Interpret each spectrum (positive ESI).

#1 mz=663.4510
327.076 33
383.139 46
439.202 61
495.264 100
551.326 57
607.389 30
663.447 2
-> C42H63O4P, seen as [M+H]+. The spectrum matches Tris(2,4-di-tert-butylphenyl)phosphate, CC(C)(C)c1ccc(OP(=O)(Oc2ccc(C(C)(C)C)cc2C(C)(C)C)Oc2ccc(C(C)(C)C)cc2C(C)(C)C)c(C(C)(C)C)c1 (MSI level 2). It comes off at 11.2 min.
Fragment ions: 663.447: C42H64O4P+ (precursor); 607.389: C38H56O4P+ (C4H8 lost); 551.326: C34H48O4P+; 495.264: C30H40O4P+; 439.202: C26H32O4P+; 383.139: C22H24O4P+

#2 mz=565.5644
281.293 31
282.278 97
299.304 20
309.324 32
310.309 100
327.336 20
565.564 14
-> Composition C36H73N2O2+; not identified further. It comes off at 12.0 min.
Fragment ions: 565.564: C36H73N2O2+ (precursor); 327.336: C20H43N2O+; 310.309: C20H40NO+; 309.324: C20H41N2+; 299.304: C18H39N2O+; 282.278: C18H36NO+; 281.293: C18H37N2+

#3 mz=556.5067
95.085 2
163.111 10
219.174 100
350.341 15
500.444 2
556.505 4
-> Formula only (level 4): C37H65NO2, [M+H]+. It comes off at 12.0 min.
Fragment ions: 556.505: C37H66NO2+ (precursor); 350.341: C23H44NO+; 219.174: C15H23O+; 163.111: C11H15O+

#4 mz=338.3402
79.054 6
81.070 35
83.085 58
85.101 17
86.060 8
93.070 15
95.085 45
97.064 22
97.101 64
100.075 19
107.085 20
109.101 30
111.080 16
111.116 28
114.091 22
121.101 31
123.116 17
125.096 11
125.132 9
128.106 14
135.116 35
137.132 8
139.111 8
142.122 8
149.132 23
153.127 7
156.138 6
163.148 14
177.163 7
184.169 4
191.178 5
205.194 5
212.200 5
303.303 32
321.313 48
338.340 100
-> Composition C22H44NO+; not identified further. Possibly formed in the source. It comes off at 12.5 min.
Fragment ions: 338.340: C22H44NO+ (precursor); 321.313: C22H41O+ (NH3 lost); 303.303: C22H39+ (H2O + NH3 lost); 212.200: C13H26NO+; 184.169: C11H22NO+; 177.163: C13H21+; 163.148: C12H19+; 156.138: C9H18NO+; 153.127: C10H17O+; 149.132: C11H17+; 142.122: C8H16NO+; 139.111: C9H15O+; 137.132: C10H17+; 135.116: C10H15+; 128.106: C7H14NO+; 125.132: C9H17+; 125.096: C8H13O+; 123.116: C9H15+; 121.101: C9H13+; 114.091: C6H12NO+; 111.116: C8H15+; 111.080: C7H11O+; 109.101: C8H13+; 107.085: C8H11+; 100.075: C5H10NO+; 97.101: C7H13+; 97.064: C6H9O+; 95.085: C7H11+; 93.070: C7H9+; 86.060: C4H8NO+; 85.101: C6H13+; 83.085: C6H11+; 81.070: C6H9+; 79.054: C6H7+

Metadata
MS platform: Q Exactive
Run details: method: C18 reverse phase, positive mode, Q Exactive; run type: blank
Study: Soil DOM
Keywords: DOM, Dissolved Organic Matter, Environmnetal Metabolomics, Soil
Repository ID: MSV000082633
